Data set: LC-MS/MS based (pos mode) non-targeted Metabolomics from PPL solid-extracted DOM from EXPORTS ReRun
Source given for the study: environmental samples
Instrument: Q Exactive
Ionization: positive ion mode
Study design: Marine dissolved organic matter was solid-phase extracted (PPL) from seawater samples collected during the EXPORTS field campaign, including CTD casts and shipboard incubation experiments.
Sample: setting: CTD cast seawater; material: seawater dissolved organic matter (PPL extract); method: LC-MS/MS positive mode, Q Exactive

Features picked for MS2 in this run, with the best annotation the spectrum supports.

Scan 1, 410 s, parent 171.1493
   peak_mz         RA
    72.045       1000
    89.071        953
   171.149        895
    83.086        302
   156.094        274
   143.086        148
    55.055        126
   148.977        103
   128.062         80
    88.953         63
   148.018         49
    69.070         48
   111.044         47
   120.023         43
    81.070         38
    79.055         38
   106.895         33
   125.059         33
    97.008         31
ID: C9H19N2O+; most likely C9H18N2O as [M+H]+. No structure assigned. (p = 0.91).
Candidates for C9H18N2O [M+H]+, with the chance of each: 3-Cyclohexyl-1,1-dimethylurea, CN(C)C(=O)NC1CCCCC1 0.49; other 0.51
Peak assignments: 55.055 = C4H7+; 69.070 = C5H9+; 72.045 = C3H6NO+ (C6H13N lost); 83.086 = C6H11+ (C3H8N2O lost); 89.071 = C3H9N2O+ (C6H10 lost); 171.149 = precursor

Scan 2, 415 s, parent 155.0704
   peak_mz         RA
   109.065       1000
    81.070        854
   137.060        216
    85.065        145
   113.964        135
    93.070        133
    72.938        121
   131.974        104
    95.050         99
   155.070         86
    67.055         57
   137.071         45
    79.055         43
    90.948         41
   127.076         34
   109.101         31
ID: C8H11O3+; most likely C8H10O3 as [M+H]+. No structure assigned. (p = 0.75).
Peak assignments: 67.055 = C5H7+ (C3H4O3 lost); 79.055 = C6H7+ (C2H4O3 lost); 81.070 = C6H9+ (C2H2O3 lost); 85.065 = C5H9O+ (C3H2O2 lost); 93.070 = C7H9+ (CH2O3 lost); 95.050 = C6H7O+ (C2H4O2 lost); 109.065 = C7H9O+ (CH2O2 lost); 137.060 = C8H9O2+ (H2O lost); 155.070 = precursor

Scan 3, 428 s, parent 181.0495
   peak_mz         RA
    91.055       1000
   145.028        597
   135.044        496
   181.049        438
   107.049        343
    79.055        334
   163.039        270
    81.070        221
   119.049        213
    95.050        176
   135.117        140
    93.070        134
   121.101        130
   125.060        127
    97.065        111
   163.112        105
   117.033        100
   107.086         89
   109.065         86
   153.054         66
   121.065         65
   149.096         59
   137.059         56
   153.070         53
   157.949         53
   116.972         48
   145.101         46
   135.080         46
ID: Composition C9H9O4+; not identified further. (p = 1.00).
Peak assignments: 79.055 = C6H7+; 81.070 = C6H9+ (C3O4 lost); 91.055 = C7H7+ (C2H2O4 lost); 93.070 = C7H9+ (C2O4 lost); 95.050 = C6H7O+ (C3H2O3 lost); 97.065 = C6H9O+ (C3O3 lost); 107.049 = C7H7O+ (C2H2O3 lost); 109.065 = C7H9O+ (C2O3 lost); 117.033 = C8H5O+ (CH2O2 + H2O lost); 119.049 = C8H7O+ (CH2O3 lost); 125.060 = C7H9O2+ (C2O2 lost); 135.044 = C8H7O2+ (CH2O2 lost); 145.028 = C9H5O2+ (2 H2O lost); 153.054 = C8H9O3+ (CO lost); 163.039 = C9H7O3+ (H2O lost); 181.049 = precursor

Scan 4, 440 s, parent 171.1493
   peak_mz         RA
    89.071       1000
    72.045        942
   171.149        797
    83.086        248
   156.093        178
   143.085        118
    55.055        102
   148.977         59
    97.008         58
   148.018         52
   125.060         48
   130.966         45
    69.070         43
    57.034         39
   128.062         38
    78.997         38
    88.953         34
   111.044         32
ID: C9H19N2O+; most likely C9H18N2O as [M+H]+. No structure assigned. (p = 0.91).
Candidates for C9H18N2O [M+H]+, with the chance of each: 3-Cyclohexyl-1,1-dimethylurea, CN(C)C(=O)NC1CCCCC1 0.49; other 0.51
Peak assignments: 55.055 = C4H7+; 69.070 = C5H9+; 72.045 = C3H6NO+ (C6H13N lost); 83.086 = C6H11+ (C3H8N2O lost); 89.071 = C3H9N2O+ (C6H10 lost); 171.149 = precursor

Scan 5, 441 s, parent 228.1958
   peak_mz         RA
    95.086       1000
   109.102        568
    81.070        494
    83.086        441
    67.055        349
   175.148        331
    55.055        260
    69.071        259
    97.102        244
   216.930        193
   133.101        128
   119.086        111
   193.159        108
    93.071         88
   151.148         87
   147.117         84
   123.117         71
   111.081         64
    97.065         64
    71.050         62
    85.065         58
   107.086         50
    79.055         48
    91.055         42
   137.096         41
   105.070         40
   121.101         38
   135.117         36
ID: Composition C13H26NO2+; not identified further. Likely class: Fatty Acyls. (p = 1.00).
Peak assignments: 55.055 = C4H7+; 67.055 = C5H7+; 69.071 = C5H9+; 71.050 = C4H7O+; 79.055 = C6H7+; 81.070 = C6H9+; 83.086 = C6H11+; 85.065 = C5H9O+; 91.055 = C7H7+; 93.071 = C7H9+; 95.086 = C7H11+; 97.065 = C6H9O+; 97.102 = C7H13+; 107.086 = C8H11+; 109.102 = C8H13+; 111.081 = C7H11O+; 119.086 = C9H11+; 123.117 = C9H15+; 133.101 = C10H13+ (C3H13NO2 lost); 147.117 = C11H15+ (C2H11NO2 lost); 151.148 = C11H19+ (C2H7NO2 lost); 175.148 = C13H19+ (2 H2O + NH3 lost); 193.159 = C13H21O+ (H2O + NH3 lost)

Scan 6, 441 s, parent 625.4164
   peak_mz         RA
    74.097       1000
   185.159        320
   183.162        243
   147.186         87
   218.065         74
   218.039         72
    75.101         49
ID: Not annotated.

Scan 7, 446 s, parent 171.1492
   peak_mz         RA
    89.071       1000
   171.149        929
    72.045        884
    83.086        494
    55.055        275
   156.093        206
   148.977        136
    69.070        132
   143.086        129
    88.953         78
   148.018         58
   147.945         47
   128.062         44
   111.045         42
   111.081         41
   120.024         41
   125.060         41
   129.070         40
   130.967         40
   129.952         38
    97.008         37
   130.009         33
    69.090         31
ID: C9H19N2O+; most likely C9H18N2O as [M+H]+. No structure assigned. (p = 0.91).
Candidates for C9H18N2O [M+H]+, with the chance of each: 3-Cyclohexyl-1,1-dimethylurea, CN(C)C(=O)NC1CCCCC1 0.49; other 0.51
Peak assignments: 55.055 = C4H7+; 69.070 = C5H9+; 72.045 = C3H6NO+ (C6H13N lost); 83.086 = C6H11+ (C3H8N2O lost); 89.071 = C3H9N2O+ (C6H10 lost); 111.081 = C7H11O+ (C2H8N2 lost); 171.149 = precursor

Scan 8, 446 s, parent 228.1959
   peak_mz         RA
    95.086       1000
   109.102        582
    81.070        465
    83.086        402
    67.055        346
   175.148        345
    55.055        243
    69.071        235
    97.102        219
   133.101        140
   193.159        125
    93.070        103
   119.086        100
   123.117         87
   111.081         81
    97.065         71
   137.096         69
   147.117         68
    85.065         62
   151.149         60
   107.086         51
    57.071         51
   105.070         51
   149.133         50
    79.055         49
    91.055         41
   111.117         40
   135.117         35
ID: Composition C13H26NO2+; not identified further. Likely class: Fatty Acyls. (p = 1.00).
Peak assignments: 55.055 = C4H7+; 57.071 = C4H9+; 67.055 = C5H7+; 69.071 = C5H9+; 79.055 = C6H7+; 81.070 = C6H9+; 83.086 = C6H11+; 85.065 = C5H9O+; 91.055 = C7H7+; 93.070 = C7H9+; 95.086 = C7H11+; 97.065 = C6H9O+; 97.102 = C7H13+; 105.070 = C8H9+; 107.086 = C8H11+; 109.102 = C8H13+; 111.081 = C7H11O+; 111.117 = C8H15+; 119.086 = C9H11+; 123.117 = C9H15+; 133.101 = C10H13+ (C3H13NO2 lost); 147.117 = C11H15+ (C2H11NO2 lost); 149.133 = C11H17+ (C2H9NO2 lost); 151.149 = C11H19+ (C2H7NO2 lost); 175.148 = C13H19+ (2 H2O + NH3 lost); 193.159 = C13H21O+ (H2O + NH3 lost)

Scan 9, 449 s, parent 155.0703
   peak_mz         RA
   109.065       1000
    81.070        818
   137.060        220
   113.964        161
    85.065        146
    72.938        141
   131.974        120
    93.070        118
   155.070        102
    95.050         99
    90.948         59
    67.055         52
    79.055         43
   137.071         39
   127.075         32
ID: C8H11O3+; most likely C8H10O3 as [M+H]+. No structure assigned. (p = 0.75).
Peak assignments: 67.055 = C5H7+ (C3H4O3 lost); 79.055 = C6H7+ (C2H4O3 lost); 81.070 = C6H9+ (C2H2O3 lost); 85.065 = C5H9O+ (C3H2O2 lost); 93.070 = C7H9+ (CH2O3 lost); 95.050 = C6H7O+ (C2H4O2 lost); 109.065 = C7H9O+ (CH2O2 lost); 137.060 = C8H9O2+ (H2O lost); 155.070 = precursor

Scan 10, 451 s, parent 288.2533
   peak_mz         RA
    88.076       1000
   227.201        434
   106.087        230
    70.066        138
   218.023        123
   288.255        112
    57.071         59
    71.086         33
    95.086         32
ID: Neutral formula C16H33NO3 ([M+H]+); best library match Lauryl diethanolamide, SMILES CCCCCCCCCCCC(=O)N(CCO)CCO. Chain, branch and double-bond positions are not determined.
Peak assignments: 70.066 = C4H8N+; 71.086 = C5H11+; 88.076 = C4H10NO+; 95.086 = C7H11+; 106.087 = C4H12NO2+; 227.201 = C14H27O2+ (C2H7NO lost); 288.255 = precursor

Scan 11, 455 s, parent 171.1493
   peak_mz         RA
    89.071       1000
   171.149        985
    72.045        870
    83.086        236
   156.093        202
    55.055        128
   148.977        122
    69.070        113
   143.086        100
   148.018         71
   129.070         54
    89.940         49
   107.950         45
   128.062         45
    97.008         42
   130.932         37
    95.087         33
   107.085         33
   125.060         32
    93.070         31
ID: C9H19N2O+; most likely C9H18N2O as [M+H]+. No structure assigned. (p = 0.91).
Candidates for C9H18N2O [M+H]+, with the chance of each: 3-Cyclohexyl-1,1-dimethylurea, CN(C)C(=O)NC1CCCCC1 0.49; other 0.51
Peak assignments: 55.055 = C4H7+; 69.070 = C5H9+; 72.045 = C3H6NO+ (C6H13N lost); 83.086 = C6H11+ (C3H8N2O lost); 89.071 = C3H9N2O+ (C6H10 lost); 171.149 = precursor

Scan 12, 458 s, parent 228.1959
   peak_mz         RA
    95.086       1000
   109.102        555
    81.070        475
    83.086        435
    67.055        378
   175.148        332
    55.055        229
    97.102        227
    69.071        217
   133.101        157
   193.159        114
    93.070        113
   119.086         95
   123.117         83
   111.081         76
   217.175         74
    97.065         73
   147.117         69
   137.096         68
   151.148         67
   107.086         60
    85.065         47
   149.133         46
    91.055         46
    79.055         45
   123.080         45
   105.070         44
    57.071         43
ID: Composition C13H26NO2+; not identified further. Likely class: Fatty Acyls. (p = 1.00).
Peak assignments: 55.055 = C4H7+; 57.071 = C4H9+; 67.055 = C5H7+; 69.071 = C5H9+; 79.055 = C6H7+; 81.070 = C6H9+; 83.086 = C6H11+; 85.065 = C5H9O+; 91.055 = C7H7+; 93.070 = C7H9+; 95.086 = C7H11+; 97.065 = C6H9O+; 97.102 = C7H13+; 105.070 = C8H9+; 107.086 = C8H11+; 109.102 = C8H13+; 111.081 = C7H11O+; 119.086 = C9H11+; 123.080 = C8H11O+; 123.117 = C9H15+; 133.101 = C10H13+ (C3H13NO2 lost); 147.117 = C11H15+ (C2H11NO2 lost); 149.133 = C11H17+ (C2H9NO2 lost); 151.148 = C11H19+ (C2H7NO2 lost); 175.148 = C13H19+ (2 H2O + NH3 lost); 193.159 = C13H21O+ (H2O + NH3 lost)

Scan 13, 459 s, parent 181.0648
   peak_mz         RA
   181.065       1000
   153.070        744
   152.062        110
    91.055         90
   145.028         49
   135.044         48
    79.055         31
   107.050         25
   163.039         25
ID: Composition C13H9O+; not identified further. (p = 0.99).
Candidates, with the chance of each: Fluorenone, O=C1c2ccccc2-c2ccccc21 as [M+H]+ 0.14; 4-phenylbenzoic-acid, O=C(O)c1ccc(-c2ccccc2)cc1 as [M+H-H2O]+ 0.04; 2-phenylbenzoic acid, O=C(O)c1ccccc1-c1ccccc1 as [M+H-H2O]+ 0.04; Phenalen-1-one, O=C1C=Cc2cccc3cccc1c23 as [M+H]+ 0.03; other 0.75
Peak assignments: 152.062 = C12H8+•; 153.070 = C12H9+ (CO lost); 181.065 = precursor

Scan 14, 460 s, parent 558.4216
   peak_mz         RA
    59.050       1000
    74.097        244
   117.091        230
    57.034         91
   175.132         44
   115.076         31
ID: Composition C27H60NO10+; not identified further. Likely class: Organooxygen compounds. (p = 0.97).
Peak assignments: 57.034 = C3H5O+; 59.050 = C3H7O+; 117.091 = C6H13O2+

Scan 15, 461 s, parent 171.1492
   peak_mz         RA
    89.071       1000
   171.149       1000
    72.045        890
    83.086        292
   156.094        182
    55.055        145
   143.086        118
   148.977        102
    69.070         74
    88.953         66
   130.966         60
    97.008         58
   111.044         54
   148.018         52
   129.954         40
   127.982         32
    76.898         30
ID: C9H19N2O+; most likely C9H18N2O as [M+H]+. No structure assigned. (p = 0.92).
Candidates for C9H18N2O [M+H]+, with the chance of each: 3-Cyclohexyl-1,1-dimethylurea, CN(C)C(=O)NC1CCCCC1 0.49; other 0.51
Peak assignments: 55.055 = C4H7+; 69.070 = C5H9+; 72.045 = C3H6NO+ (C6H13N lost); 83.086 = C6H11+ (C3H8N2O lost); 89.071 = C3H9N2O+ (C6H10 lost); 171.149 = precursor

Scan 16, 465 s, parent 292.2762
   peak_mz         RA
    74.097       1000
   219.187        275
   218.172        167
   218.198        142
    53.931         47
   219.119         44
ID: No confident match or formula.

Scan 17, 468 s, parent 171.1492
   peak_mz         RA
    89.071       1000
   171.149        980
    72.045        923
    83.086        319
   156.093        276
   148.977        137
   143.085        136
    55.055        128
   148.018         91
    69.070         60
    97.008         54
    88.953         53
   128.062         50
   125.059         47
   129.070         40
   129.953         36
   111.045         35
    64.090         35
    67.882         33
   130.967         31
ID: C9H19N2O+; most likely C9H18N2O as [M+H]+. No structure assigned. (p = 0.91).
Candidates for C9H18N2O [M+H]+, with the chance of each: 3-Cyclohexyl-1,1-dimethylurea, CN(C)C(=O)NC1CCCCC1 0.49; other 0.51
Peak assignments: 55.055 = C4H7+; 69.070 = C5H9+; 72.045 = C3H6NO+ (C6H13N lost); 83.086 = C6H11+ (C3H8N2O lost); 89.071 = C3H9N2O+ (C6H10 lost); 171.149 = precursor

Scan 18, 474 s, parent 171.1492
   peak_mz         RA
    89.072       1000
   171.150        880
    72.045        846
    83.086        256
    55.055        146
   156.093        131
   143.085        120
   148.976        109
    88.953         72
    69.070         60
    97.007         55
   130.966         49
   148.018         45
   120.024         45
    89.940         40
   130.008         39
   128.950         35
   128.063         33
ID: C9H19N2O+; most likely C9H18N2O as [M+H]+. No structure assigned. (p = 0.92).
Candidates for C9H18N2O [M+H]+, with the chance of each: 3-Cyclohexyl-1,1-dimethylurea, CN(C)C(=O)NC1CCCCC1 0.50; other 0.50
Peak assignments: 55.055 = C4H7+; 69.070 = C5H9+; 72.045 = C3H6NO+ (C6H13N lost); 83.086 = C6H11+ (C3H8N2O lost); 89.072 = C3H9N2O+ (C6H10 lost); 171.150 = precursor

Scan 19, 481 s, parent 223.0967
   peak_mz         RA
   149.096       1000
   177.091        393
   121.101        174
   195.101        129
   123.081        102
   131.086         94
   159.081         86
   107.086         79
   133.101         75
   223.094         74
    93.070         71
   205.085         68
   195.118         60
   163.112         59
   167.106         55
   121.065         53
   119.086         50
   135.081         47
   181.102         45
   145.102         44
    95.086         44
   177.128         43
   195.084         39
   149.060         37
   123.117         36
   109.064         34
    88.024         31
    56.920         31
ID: C12H15O4+; most likely C12H14O4 as [M+H]+. No structure assigned. (p = 0.84).
Peak assignments: 93.070 = C7H9+; 95.086 = C7H11+; 107.086 = C8H11+; 119.086 = C9H11+; 121.065 = C8H9O+; 121.101 = C9H13+; 123.081 = C8H11O+; 131.086 = C10H11+ (C2H4O4 lost); 133.101 = C10H13+ (C2H2O4 lost); 135.081 = C9H11O+ (C3H4O3 lost); 145.102 = C11H13+ (CH2O4 lost); 149.096 = C10H13O+ (C2H2O3 lost); 159.081 = C11H11O+ (CH2O2 + H2O lost); 167.106 = C10H15O2+ (C2O2 lost); 177.091 = C11H13O2+ (CH2O2 lost); 195.101 = C11H15O3+ (CO lost)

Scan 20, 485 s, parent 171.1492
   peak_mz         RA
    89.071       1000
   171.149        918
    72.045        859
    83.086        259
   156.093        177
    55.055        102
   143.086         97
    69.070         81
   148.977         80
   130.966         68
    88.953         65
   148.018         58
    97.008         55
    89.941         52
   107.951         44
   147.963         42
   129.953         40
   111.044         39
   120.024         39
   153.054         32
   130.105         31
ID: C9H19N2O+; most likely C9H18N2O as [M+H]+. No structure assigned. (p = 0.92).
Candidates for C9H18N2O [M+H]+, with the chance of each: 3-Cyclohexyl-1,1-dimethylurea, CN(C)C(=O)NC1CCCCC1 0.49; other 0.51
Peak assignments: 55.055 = C4H7+; 69.070 = C5H9+; 72.045 = C3H6NO+ (C6H13N lost); 83.086 = C6H11+ (C3H8N2O lost); 89.071 = C3H9N2O+ (C6H10 lost); 171.149 = precursor

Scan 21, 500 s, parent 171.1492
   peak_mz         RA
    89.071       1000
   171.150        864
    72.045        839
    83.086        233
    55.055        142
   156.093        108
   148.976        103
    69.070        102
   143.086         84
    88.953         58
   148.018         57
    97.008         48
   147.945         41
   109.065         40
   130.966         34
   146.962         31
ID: C9H19N2O+; most likely C9H18N2O as [M+H]+. No structure assigned. (p = 0.92).
Candidates for C9H18N2O [M+H]+, with the chance of each: 3-Cyclohexyl-1,1-dimethylurea, CN(C)C(=O)NC1CCCCC1 0.50; other 0.50
Peak assignments: 55.055 = C4H7+; 69.070 = C5H9+; 72.045 = C3H6NO+ (C6H13N lost); 83.086 = C6H11+ (C3H8N2O lost); 89.071 = C3H9N2O+ (C6H10 lost); 171.150 = precursor

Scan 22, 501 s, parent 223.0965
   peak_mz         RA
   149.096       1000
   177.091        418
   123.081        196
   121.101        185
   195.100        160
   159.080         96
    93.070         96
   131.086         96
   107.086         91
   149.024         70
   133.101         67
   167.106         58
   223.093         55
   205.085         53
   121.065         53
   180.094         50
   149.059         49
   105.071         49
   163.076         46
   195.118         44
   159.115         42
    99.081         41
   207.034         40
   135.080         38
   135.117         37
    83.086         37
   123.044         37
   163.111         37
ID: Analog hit: Cantharidin | CC12C(=O)OC(=O)C1(C)C1CCC2O1 | [M+H]+ | delta +26.0157 | +C2H2. 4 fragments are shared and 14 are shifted. Ion C12H15O4+, neutral C12H14O4. The link is tentative.
Peak assignments: 93.070 = C7H9+; 99.081 = C6H11O+; 105.071 = C8H9+; 107.086 = C8H11+; 121.065 = C8H9O+; 121.101 = C9H13+; 123.044 = C7H7O2+; 123.081 = C8H11O+; 131.086 = C10H11+ (C2H4O4 lost); 133.101 = C10H13+ (C2H2O4 lost); 135.080 = C9H11O+ (C3H4O3 lost); 149.096 = C10H13O+ (C2H2O3 lost); 159.080 = C11H11O+ (CH2O2 + H2O lost); 163.076 = C10H11O2+ (C2H4O2 lost); 167.106 = C10H15O2+ (C2O2 lost); 177.091 = C11H13O2+ (CH2O2 lost)
